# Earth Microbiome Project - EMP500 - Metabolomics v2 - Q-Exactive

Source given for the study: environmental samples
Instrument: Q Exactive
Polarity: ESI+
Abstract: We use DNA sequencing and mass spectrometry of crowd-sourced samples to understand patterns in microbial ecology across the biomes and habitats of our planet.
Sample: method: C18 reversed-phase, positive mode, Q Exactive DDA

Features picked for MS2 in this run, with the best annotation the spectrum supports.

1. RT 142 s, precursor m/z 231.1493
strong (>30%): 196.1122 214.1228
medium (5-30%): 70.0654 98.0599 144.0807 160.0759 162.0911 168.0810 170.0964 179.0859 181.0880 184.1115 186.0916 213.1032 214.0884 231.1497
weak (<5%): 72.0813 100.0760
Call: Ion C14H19N2O+, likely [M+H]+ of C14H18N2O; structure open. Class: Indoles and derivatives.
Peak formulas, by exact mass: m/z 70.0654 C4H8N+; m/z 72.0813 C4H10N+; m/z 98.0599 C5H8NO+; m/z 100.0760 C5H10NO+; m/z 144.0807 C10H10N+ loss of C4H9NO; m/z 160.0759 C10H10NO+ loss of C4H9N; m/z 162.0911 C10H12NO+ loss of C4H7N; m/z 168.0810 C12H10N+ loss of C2H9NO; m/z 170.0964 C12H12N+ loss of C2H7NO; m/z 184.1115 C13H14N+ loss of CH5NO; m/z 186.0916 C12H12NO+ loss of C2H7N; m/z 196.1122 C14H14N+ loss of H2O + NH3; m/z 214.1228 C14H16NO+ loss of NH3; m/z 231.1497 C14H19N2O+ (precursor)

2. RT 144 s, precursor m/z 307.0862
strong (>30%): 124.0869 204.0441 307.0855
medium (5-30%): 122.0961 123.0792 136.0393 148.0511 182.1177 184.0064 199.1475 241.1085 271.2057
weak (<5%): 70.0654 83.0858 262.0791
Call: Ion C13H15N4O3S+, likely [M+H]+ of C13H14N4O3S; structure open. Class: Benzene and substituted derivatives.
Structure candidates for C13H14N4O3S [M+H]+, most likely first: Cc1cc(C)nc(NS(=O)(=O)c2ccc(NC=O)cc2)n1 45%; formylsulfamethin, Cc1cc(NS(=O)(=O)c2ccc(NC=O)cc2)nc(C)n1 11%; C=Nc1ccc(S(=O)(=O)Nc2nc(C)cc(C)n2)cc1O (in silico) 3%; not listed 41%
Peak formulas, by exact mass: m/z 70.0654 C4H8N+; m/z 83.0858 C6H11+; m/z 122.0961 C8H12N+; m/z 123.0792 C6H9N3+•; m/z 124.0869 C6H10N3+; m/z 136.0393 C7H6NO2+; m/z 148.0511 C7H6N3O+; m/z 184.0064 C7H6NO3S+; m/z 204.0441 C6H10N3O3S+; m/z 241.1085 C13H13N4O+ loss of H2O2S; m/z 307.0855 C13H15N4O3S+ (precursor)

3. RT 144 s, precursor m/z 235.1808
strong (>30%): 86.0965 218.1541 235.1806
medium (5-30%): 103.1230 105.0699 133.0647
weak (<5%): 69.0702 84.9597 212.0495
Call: Ion C14H23N2O+, likely [M+H]+ of C14H22N2O; structure open.
Structure candidates for C14H22N2O [M+H]+, most likely first: N-(5-aminopentyl)-3-phenylpropanamide, NCCCCCNC(=O)CCc1ccccc1 (in silico) 13%; N-(5-aminopentyl)-2-(4-methylphenyl)acetamide, Cc1ccc(CC(=O)NCCCCCN)cc1 4%; not listed 83%
Peak formulas, by exact mass: m/z 86.0965 C5H12N+; m/z 103.1230 C5H15N2+; m/z 105.0699 C8H9+; m/z 133.0647 C9H9O+; m/z 218.1541 C14H20NO+ loss of NH3; m/z 235.1806 C14H23N2O+ (precursor)

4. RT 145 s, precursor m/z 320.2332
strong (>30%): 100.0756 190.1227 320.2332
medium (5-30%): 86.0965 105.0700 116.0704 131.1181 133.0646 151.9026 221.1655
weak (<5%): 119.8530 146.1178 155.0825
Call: Best ion formula, uncertain: C18H30N3O2+.
Peak formulas, by exact mass: m/z 86.0965 C5H12N+; m/z 100.0756 C5H10NO+; m/z 105.0700 C8H9+; m/z 116.0704 C5H10NO2+; m/z 131.1181 C6H15N2O+; m/z 133.0646 C9H9O+; m/z 146.1178 C7H16NO2+; m/z 155.0825 C7H11N2O2+; m/z 190.1227 C12H16NO+; m/z 221.1655 C13H21N2O+ loss of C5H9NO; m/z 320.2332 C18H30N3O2+ (precursor)

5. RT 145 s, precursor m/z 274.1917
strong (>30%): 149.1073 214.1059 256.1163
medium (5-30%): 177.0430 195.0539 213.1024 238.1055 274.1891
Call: Not annotated.

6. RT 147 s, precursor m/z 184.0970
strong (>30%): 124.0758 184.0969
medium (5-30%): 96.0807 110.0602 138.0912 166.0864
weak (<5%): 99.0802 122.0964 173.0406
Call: Ion C9H14NO3+, likely [M+H]+ of C9H13NO3; structure open.
Structure candidates for C9H13NO3 [M+H]+, most likely first: CC1(C)OC(=O)C2C(=O)NCCC21 7%; O=C(O)CC12CCCN1C(=O)CC2 (in silico) 4%; not listed 89%
Peak formulas, by exact mass: m/z 96.0807 C6H10N+ loss of C3H4O3; m/z 110.0602 C6H8NO+ loss of C3H6O2; m/z 122.0964 C8H12N+ loss of CH2O3; m/z 124.0758 C7H10NO+ loss of C2H4O2; m/z 138.0912 C8H12NO+ loss of CH2O2; m/z 166.0864 C9H12NO2+ loss of H2O; m/z 184.0969 C9H14NO3+ (precursor)

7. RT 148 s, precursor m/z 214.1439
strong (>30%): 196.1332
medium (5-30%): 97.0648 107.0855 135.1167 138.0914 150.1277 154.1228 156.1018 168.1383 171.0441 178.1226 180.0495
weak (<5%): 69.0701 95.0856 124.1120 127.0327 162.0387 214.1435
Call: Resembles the [M+H]+ spectrum of Loliolide (CC1(C)CC(O)CC2(C)OC(=O)C=C12, m/z 197.1172); the precursor differs by +H3N. 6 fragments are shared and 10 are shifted. Ion formula C11H20NO3+. The scaffold is a hypothesis.
Peak formulas, by exact mass: m/z 95.0856 C7H11+; m/z 107.0855 C8H11+; m/z 124.1120 C8H14N+ loss of C3H6O3; m/z 138.0914 C8H12NO+ loss of C3H8O2; m/z 150.1277 C10H16N+ loss of CH2O2 + H2O; m/z 154.1228 C9H16NO+ loss of C2H4O2; m/z 168.1383 C10H18NO+ loss of CH2O2; m/z 178.1226 C11H16NO+ loss of 2 H2O; m/z 196.1332 C11H18NO2+ loss of H2O; m/z 214.1435 C11H20NO3+ (precursor)

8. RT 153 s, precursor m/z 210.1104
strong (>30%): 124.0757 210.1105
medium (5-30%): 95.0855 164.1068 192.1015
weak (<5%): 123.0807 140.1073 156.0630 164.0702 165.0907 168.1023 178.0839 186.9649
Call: Ion C9H17NNaO3+, likely [M+Na]+ of C9H17NO3; structure open. This ion alone may not settle the call.
Peak formulas, by exact mass: m/z 95.0855 C7H11+; m/z 123.0807 C8H11O+ loss of CH6NNaO2; m/z 124.0757 C7H10NO+ loss of C2H7NaO2; m/z 140.1073 C8H14NO+ loss of CH3NaO2; m/z 156.0630 C5H11NNaO3+ loss of C4H6; m/z 168.1023 C9H14NO2+ loss of H3NaO; m/z 178.0839 C8H13NNaO2+ loss of CH4O; m/z 210.1105 C9H17NNaO3+ (precursor)

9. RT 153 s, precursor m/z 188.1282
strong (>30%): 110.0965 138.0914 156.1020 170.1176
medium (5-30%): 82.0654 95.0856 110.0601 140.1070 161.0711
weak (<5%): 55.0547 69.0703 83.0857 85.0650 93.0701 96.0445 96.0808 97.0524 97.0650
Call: Ion C9H18NO3+, likely [M+H]+ of C9H17NO3; structure open.
Peak formulas, by exact mass: m/z 69.0703 C5H9+; m/z 82.0654 C5H8N+; m/z 83.0857 C6H11+; m/z 93.0701 C7H9+ loss of C2H9NO3; m/z 95.0856 C7H11+ loss of C2H7NO3; m/z 96.0445 C5H6NO+ loss of C4H12O2; m/z 96.0808 C6H10N+ loss of C3H8O3; m/z 110.0601 C6H8NO+ loss of C3H10O2; m/z 110.0965 C7H12N+ loss of C2H6O3; m/z 138.0914 C8H12NO+ loss of CH6O2; m/z 140.1070 C8H14NO+ loss of CH4O2; m/z 156.1020 C8H14NO2+ loss of CH4O; m/z 170.1176 C9H16NO2+ loss of H2O

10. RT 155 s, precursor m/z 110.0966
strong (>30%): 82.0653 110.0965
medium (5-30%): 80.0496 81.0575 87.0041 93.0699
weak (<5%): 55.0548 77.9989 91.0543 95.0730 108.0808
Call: Ion C7H12N+, likely [M+H]+ of C7H11N; structure open.
Peak formulas, by exact mass: m/z 55.0548 C4H7+ loss of C3H5N; m/z 80.0496 C5H6N+ loss of C2H6; m/z 82.0653 C5H8N+ loss of C2H4; m/z 93.0699 C7H9+ loss of NH3; m/z 110.0965 C7H12N+ (precursor)

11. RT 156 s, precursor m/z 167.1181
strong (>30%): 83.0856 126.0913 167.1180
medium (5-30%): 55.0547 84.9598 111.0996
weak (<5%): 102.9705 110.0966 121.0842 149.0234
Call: The ion is C9H15N2O+.
Peak formulas, by exact mass: m/z 55.0547 C4H7+; m/z 83.0856 C6H11+ loss of C3H4N2O; m/z 126.0913 C7H12NO+ loss of C2H3N; m/z 167.1180 C9H15N2O+ (precursor)

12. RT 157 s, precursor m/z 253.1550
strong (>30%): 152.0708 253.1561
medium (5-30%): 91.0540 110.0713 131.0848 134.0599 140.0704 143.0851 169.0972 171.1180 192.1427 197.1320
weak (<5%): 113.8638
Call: Ion C13H21N2O3+, likely [M+H]+ of C13H20N2O3; structure open. Class: Pyridines and derivatives.
Peak formulas, by exact mass: m/z 91.0540 C7H7+; m/z 131.0848 C10H11+; m/z 134.0599 C8H8NO+; m/z 140.0704 C7H10NO2+; m/z 143.0851 C11H11+; m/z 152.0708 C8H10NO2+; m/z 169.0972 C8H13N2O2+ loss of C5H8O; m/z 253.1561 C13H21N2O3+ (precursor)
